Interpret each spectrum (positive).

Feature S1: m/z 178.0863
>15% at m/z 160.0759 [C10H10NO+ (H2O lost)]	178.0864 [C10H12NO2+ (precursor)].
<15% at m/z 117.0574	132.0809 [C9H10N+ (CH2O2 lost)].
Ion C10H12NO2+, likely [M+H]+ of C10H11NO2; structure open. Retention 2.0 min.
Candidates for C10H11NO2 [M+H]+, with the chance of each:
  5-Hydroxytryptophol, OCCc1c[nH]c2ccc(O)cc12 (0.26)
  9-hydroxy-5,7,8,9-tetrahydrocyclohepta[b]pyridin-6-one, O=C1CCC(O)c2ncccc2C1 (0.04)
  not listed (0.70)

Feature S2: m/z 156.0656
>15% at m/z 82.0654 [C5H8N+ (C2H2O3 lost)]	84.0446 [C4H6NO+ (C3H4O2 lost)]	110.0604 [C6H8NO+ (CH2O2 lost)]	128.0707 [C6H10NO2+ (CO lost)]	138.1000	156.0658 [C7H10NO3+ (precursor)].
<15% at m/z 94.0733	95.0855	96.0444 [C5H6NO+ (C2H4O2 lost)]	96.0890	110.1044	111.0443 [C6H7O2+ (CH3NO lost)]	114.0550 [C5H8NO2+ (C2H2O lost)]	114.0994	138.0549 [C7H8NO2+ (H2O lost)].
The ion is C7H10NO3+. Retention 2.1 min.

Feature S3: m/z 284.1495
>15% at m/z 137.0963	226.1078 [C11H16NO4+ (C3H6O lost)].
<15% at m/z 84.0446	93.0700	95.0731	96.0809 [C6H10N+]	114.0551 [C5H8NO2+]	130.0501	142.0501 [C6H8NO3+]	160.0607 [C6H10NO4+]	185.0811 [C9H13O4+ (C5H9NO lost)].
Ion C14H22NO5+, likely [M+H]+ of C14H21NO5; structure open. Class: Carboxylic acids and derivatives. Retention 2.2 min.

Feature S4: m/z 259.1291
>15% at m/z 89.0347 [C2H5N2O2+]	97.1013 [C7H13+]	135.0806 [C9H11O+]	138.0914 [C8H12NO+]	259.1295 [C11H19N2O5+ (precursor)].
<15% at m/z 81.0701 [C6H9+]	83.0494 [C5H7O+]	85.0399 [C3H5N2O+]	93.0699 [C7H9+]	95.0492 [C6H7O+]	95.0854 [C7H11+]	97.0649 [C6H9O+]	98.0602 [C5H8NO+]	101.0711 [C4H9N2O+]	107.0858 [C8H11+]	109.0649 [C7H9O+]	109.1015 [C8H13+]	110.0602 [C6H8NO+]	111.0806 [C7H11O+]	117.0704 [C9H9+]	121.0652 [C8H9O+]	122.0601 [C7H8NO+]	123.0806 [C8H11O+]	125.0964 [C8H13O+]	134.0965 [C9H12N+]	152.1072 [C9H14NO+]	153.0912 [C9H13O2+]	162.0915 [C10H12NO+ (CH7NO4 lost)]	163.0756 [C10H11O2+ (CH8N2O3 lost)]	164.0706 [C9H10NO2+ (C2H9NO3 lost)]	180.1022 [C10H14NO2+ (CH5NO3 lost)]	181.0850	198.1125 [C10H16NO3+ (CH3NO2 lost)]	206.0815 [C11H12NO3+ (2 H2O + NH3 lost)]	223.1082 [C11H15N2O3+ (2 H2O lost)]	241.1211.
The ion is C11H19N2O5+. Retention 2.2 min.

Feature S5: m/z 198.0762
>15% at m/z 84.0446 [C4H6NO+]	128.0707 [C6H10NO2+ (C3H2O2 lost)]	156.0656 [C7H10NO3+ (C2H2O lost)].
<15% at m/z 82.0654 [C5H8N+]	110.0602 [C6H8NO+ (C3H4O3 lost)]	152.0707	198.0762 [C9H12NO4+ (precursor)].
The ion is C9H12NO4+. Retention 2.1 min.

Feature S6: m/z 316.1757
>15% at m/z 81.0702 [C6H9+]	84.0446 [C4H6NO+]	91.0543 [C7H7+]	93.0701 [C7H9+]	105.0701 [C8H9+]	107.0857 [C8H11+]	114.0553 [C5H8NO2+]	121.1013	123.1170 [C9H15+]	130.0501 [C5H8NO3+]	133.1014 [C10H13+]	142.0502 [C6H8NO3+]	148.0606 [C5H10NO4+]	151.0757 [C9H11O2+]	151.1120 [C10H15O+]	160.0607 [C6H10NO4+]	234.1132 [C13H16NO3+ (C2H10O3 lost)]	280.1186	316.1761 [C15H26NO6+ (precursor)].
<15% at m/z 79.0546 [C6H7+]	95.0493 [C6H7O+]	95.0858 [C7H11+]	102.0552 [C4H8NO2+]	109.0649 [C7H9O+]	109.1014 [C8H13+]	111.0803	123.0807 [C8H11O+]	125.0966 [C8H13O+]	133.0652 [C9H9O+]	146.0448 [C5H8NO4+]	169.1227 [C10H17O2+]	238.1071 [C12H16NO4+ (C3H10O2 lost)]	252.1230 [C13H18NO4+ (C2H8O2 lost)]	262.1083	298.1289	298.1654.
Ion C15H26NO6+, likely [M+H]+ of C15H25NO6; structure open. Class: Carboxylic acids and derivatives. Retention 2.1 min.

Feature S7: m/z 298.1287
>15% at m/z 84.0447 [C4H6NO+]	109.0649 [C7H9O+]	114.0551 [C5H8NO2+]	123.0806 [C8H11O+]	130.0500 [C5H8NO3+]	142.0501 [C6H8NO3+]	151.0756 [C9H11O2+]	160.0607 [C6H10NO4+]	234.1130 [C13H16NO3+ (CH2O2 + H2O lost)]	252.1238 [C13H18NO4+ (CH2O2 lost)]	280.1184 [C14H18NO5+ (H2O lost)]	298.1289 [C14H20NO6+ (precursor)].
<15% at m/z 81.0701	95.0492 [C6H7O+]	96.0444	102.0551 [C4H8NO2+]	105.0700 [C8H9+]	125.0601	133.0648 [C9H9O+]	139.0752 [C8H11O2+]	148.0606	154.0867	182.0815	192.1026	200.0917 [C9H14NO4+ (C5H6O2 lost)]	212.0917	220.0968 [C12H14NO3+ (C2H6O3 lost)]	224.0922	238.1083 [C12H16NO4+ (C2H4O2 lost)]	262.1081 [C14H16NO4+ (2 H2O lost)]	281.1387.
The ion is C14H20NO6+. Class: Carboxylic acids and derivatives. Retention 2.0 min.

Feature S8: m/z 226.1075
>15% at m/z 94.0652 [C6H8N+]	96.0809 [C6H10N+]	226.1077 [C11H16NO4+ (precursor)].
<15% at m/z 79.0545 [C6H7+]	80.0497	84.0446 [C4H6NO+]	85.0286 [C4H5O2+]	93.0700	95.0492 [C6H7O+]	95.0732	97.0286	97.0651	102.0550 [C4H8NO2+]	114.0547	130.0501 [C5H8NO3+ (C6H8O lost)]	131.0343 [C5H7O4+ (C6H9N lost)]	134.0966 [C9H12N+ (C2H4O4 lost)]	142.0500 [C6H8NO3+ (C5H8O lost)]	162.0914 [C10H12NO+ (CH2O2 + H2O lost)]	166.0863 [C9H12NO2+ (C2H4O2 lost)]	180.1019 [C10H14NO2+ (CH2O2 lost)]	190.0863	198.1114	208.0970 [C11H14NO3+ (H2O lost)]	208.1333	224.0919.
Ion C11H16NO4+, likely [M+H]+ of C11H15NO4; structure open. Class: Carboxylic acids and derivatives. Retention 2.1 min.

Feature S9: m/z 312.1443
>15% at m/z 98.0602 [C5H8NO+]	114.0551 [C5H8NO2+]	142.0500 [C6H8NO3+]	147.0806 [C10H11O+]	165.0912 [C10H13O2+]	220.1335 [C13H18NO2+ (C2H4O4 lost)]	248.1284 [C14H18NO3+ (CH2O2 + H2O lost)]	294.1338 [C15H20NO5+ (H2O lost)]	312.1442 [C15H22NO6+ (precursor)].
<15% at m/z 84.0446 [C4H6NO+]	100.0757 [C5H10NO+]	110.0602	119.0857 [C9H11+]	130.0502 [C5H8NO3+]	137.0963	138.0913 [C8H12NO+]	156.0657 [C7H10NO3+]	183.1021	184.0970	266.1390 [C14H20NO4+ (CH2O2 lost)]	276.1235 [C15H18NO4+ (2 H2O lost)].
Ion C15H22NO6+, likely [M+H]+ of C15H21NO6; structure open. Retention 2.0 min.

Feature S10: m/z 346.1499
>15% at m/z 84.0446 [C4H6NO+]	114.0552 [C5H8NO2+]	142.0501 [C6H8NO3+]	160.0607 [C6H10NO4+].
<15% at m/z 96.0445 [C5H6NO+]	102.0550 [C4H8NO2+]	130.0501 [C5H8NO3+]	135.0808 [C9H11O+]	152.0712	163.0757 [C10H11O2+]	196.0975 [C10H14NO3+]	214.1079 [C10H16NO4+]	216.0876 [C9H14NO5+]	232.1187	282.1337 [C14H20NO5+ (CH2O2 + H2O lost)]	300.1440 [C14H22NO6+ (CH2O2 lost)]	328.1719	346.1475 [C15H24NO8+ (precursor)].
Ion C15H24NO8+, likely [M+H]+ of C15H23NO8; structure open. Class: Carboxylic acids and derivatives. Retention 2.1 min.

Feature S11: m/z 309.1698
>15% at m/z 205.0862 [C12H13O3+]	291.1594 [C17H23O4+ (H2O lost)]	309.1701 [C17H25O5+ (precursor)].
<15% at m/z 95.0856	105.0700	123.0804	135.0807 [C9H11O+]	141.0912	151.0754 [C9H11O2+]	177.0546	193.0859 [C11H13O3+]	261.1491 [C16H21O3+ (CH4O2 lost)]	273.1491.
The ion is C17H25O5+. Retention 2.1 min.

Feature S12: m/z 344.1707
>15% at m/z 84.0446 [C4H6NO+]	114.0551 [C5H8NO2+]	142.0501 [C6H8NO3+]	160.0607 [C6H10NO4+]	182.1177 [C10H16NO2+]	326.1601 [C16H24NO6+ (H2O lost)]	344.1710 [C16H26NO7+ (precursor)].
<15% at m/z 85.0285 [C4H5O2+]	93.0700 [C7H9+]	96.0443 [C5H6NO+]	96.0809 [C6H10N+]	102.0553 [C4H8NO2+]	113.0233 [C5H5O3+]	130.0500 [C5H8NO3+]	168.1022 [C9H14NO2+]	179.0707 [C10H11O3+]	195.1251	196.1342 [C11H18NO2+]	212.0922 [C10H14NO4+]	214.1077 [C10H16NO4+]	226.1067	227.1155 [C11H17NO4+•]	280.1545 [C15H22NO4+ (CH2O2 + H2O lost)]	298.1656 [C15H24NO5+ (CH2O2 lost)]	308.1494 [C16H22NO5+ (2 H2O lost)]	326.1264	326.2331.
The ion is C16H26NO7+. Class: Carboxylic acids and derivatives. Retention 2.1 min.

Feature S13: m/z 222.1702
>15% at m/z 95.0857 [C7H11+]	123.0806 [C8H11O+ (C2H13NO3 lost)]	129.0910 [C7H13O2+ (C3H11NO2 lost)]	141.0911 [C8H13O2+ (C2H11NO2 lost)]	159.1019 [C8H15O3+ (C2H9NO lost)].
<15% at m/z 81.0701 [C6H9+]	91.0543	93.0700 [C7H9+]	119.0492	163.0390	169.0855	177.1127	178.1225	204.1022	204.1387.
Ion C10H24NO4+, likely [M+NH4]+ of C10H20O4; structure open. Retention 2.1 min.

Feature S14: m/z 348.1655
>15% at m/z 84.0446 [C4H6NO+]	114.0551 [C5H8NO2+]	142.0501 [C6H8NO3+]	160.0607 [C6H10NO4+]	348.1658 [C15H26NO8+ (precursor)].
<15% at m/z 96.0445 [C5H6NO+]	102.0551	119.0857 [C9H11+]	130.0500 [C5H8NO3+]	137.0963	147.0806 [C10H11O+]	220.1335 [C13H18NO2+]	248.1284 [C14H18NO3+]	266.1390 [C14H20NO4+ (CH6O4 lost)]	284.1497 [C14H22NO5+ (CH2O2 + H2O lost)]	312.1447 [C15H22NO6+ (2 H2O lost)]	330.1550 [C15H24NO7+ (H2O lost)].
Ion C15H26NO8+, likely [M+H]+ of C15H25NO8; structure open. Class: Carboxylic acids and derivatives. Retention 2.0 min.

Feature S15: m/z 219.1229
>15% at m/z 91.0543 [C7H7+]	93.0700 [C7H9+]	107.0856 [C8H11+]	109.1013 [C8H13+]	119.0857 [C9H11+]	135.0806 [C9H11O+ (CH8O4 lost)]	137.0962	147.0806 [C10H11O+ (H8O4 lost)]	153.0912 [C9H13O2+ (CH6O3 lost)]	165.0912 [C10H13O2+ (3 H2O lost)].
<15% at m/z 79.0545 [C6H7+]	81.0701 [C6H9+]	85.0650	93.0336	95.0492 [C6H7O+]	95.0856 [C7H11+]	97.0285	105.0701 [C8H9+]	109.0648 [C7H9O+]	111.0442	117.0700 [C9H9+]	121.0649 [C8H9O+ (C2H10O4 lost)]	121.1013	123.0442	125.0962 [C8H13O+ (C2H6O4 lost)]	129.0700 [C10H9+ (H10O5 lost)]	137.0600	183.1017 [C10H15O3+ (2 H2O lost)].
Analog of Alyxialactone (CC1C(O)CC2C(CO)C(=O)OCC12); mass difference +18.0106, +H2O. (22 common, 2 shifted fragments) Ion formula C10H19O5+. Most simply water added: a hydrated form, or a less dehydrated ion of the same compound, position undetermined. The link is tentative. Retention 2.2 min.

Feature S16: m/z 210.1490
>15% at m/z 124.1122 [C8H14N+ (C4H6O2 lost)]	210.1490 [C12H20NO2+ (precursor)].
<15% at m/z 87.0442 [C4H7O2+]	107.0854 [C8H11+]	111.0440 [C6H7O2+ (C6H13N lost)]	164.1069	192.1019.
The ion is C12H20NO2+. Retention 2.1 min.
Candidates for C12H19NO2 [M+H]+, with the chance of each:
  7-cyanoheptyl 2-methylprop-2-enoate, C=C(C)C(=O)OCCCCCCCC#N (0.13)
  not listed (0.87)

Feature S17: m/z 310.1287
>15% at m/z 84.0446 [C4H6NO+]	114.0552 [C5H8NO2+]	123.0807 [C8H11O+]	135.0807 [C9H11O+]	142.0501 [C6H8NO3+]	151.0755 [C9H11O2+]	162.0915 [C10H12NO+]	163.0755 [C10H11O2+]	169.0861 [C9H13O3+]	181.0860 [C10H13O3+]	246.1127 [C14H16NO3+ (CH2O2 + H2O lost)]	264.1234 [C14H18NO4+ (CH2O2 lost)]	274.1079 [C15H16NO4+ (2 H2O lost)]	292.1180 [C15H18NO5+ (H2O lost)]	310.1285 [C15H20NO6+ (precursor)].
<15% at m/z 83.0493 [C5H7O+]	95.0857 [C7H11+]	96.0446 [C5H6NO+]	107.0855 [C8H11+]	109.0651 [C7H9O+]	111.0441 [C6H7O2+]	117.0702 [C9H9+]	130.0500 [C5H8NO3+]	145.0648 [C10H9O+]	154.0866 [C8H12NO2+]	163.1120 [C11H15O+]	197.0814 [C10H13O4+]	200.1077 [C13H14NO+]	212.0918 [C10H14NO4+ (C5H6O2 lost)]	214.0864 [C13H12NO2+ (C2H8O4 lost)]	228.1024 [C14H14NO2+ (CH6O4 lost)]	230.1185 [C14H16NO2+ (CH4O4 lost)]	242.0406	243.0860 [C11H15O6+ (C4H5N lost)]	292.1560	293.1414.
The ion is C15H20NO6+. Retention 2.1 min.

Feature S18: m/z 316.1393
>15% at m/z 84.0446 [C4H6NO+]	95.0493 [C6H7O+]	109.0649 [C7H9O+]	114.0551 [C5H8NO2+]	123.0805 [C8H11O+]	130.0500 [C5H8NO3+]	142.0501 [C6H8NO3+]	151.0756 [C9H11O2+]	224.0920 [C11H14NO4+ (C3H8O3 lost)]	234.1128 [C13H16NO3+ (CH6O4 lost)]	238.1077 [C12H16NO4+ (C2H6O3 lost)]	280.1182 [C14H18NO5+ (2 H2O lost)]	298.1292 [C14H20NO6+ (H2O lost)].
<15% at m/z 81.0700 [C6H9+]	83.0495 [C5H7O+]	93.0702	99.0440	127.0753 [C7H11O2+]	139.0757	154.0865	160.0606 [C6H10NO4+]	166.0865 [C9H12NO2+]	169.0421	186.0763 [C8H12NO4+]	192.1018 [C11H14NO2+]	210.1126 [C11H16NO3+]	212.0923	226.1076 [C11H16NO4+ (C3H6O3 lost)]	252.1235 [C13H18NO4+ (CH2O2 + H2O lost)]	258.1341 [C12H20NO5+ (C2H2O2 lost)]	298.1635	316.1395 [C14H22NO7+ (precursor)].
The ion is C14H22NO7+. Class: Carboxylic acids and derivatives. Retention 2.2 min.

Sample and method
Mass spectrometer: Q Exactive
Sample metadata: method: Q Exactive; run type: standard; material: 7'-COOH-L-NGG
Data set: 220420 PcuspJA EnvMetabOrbi
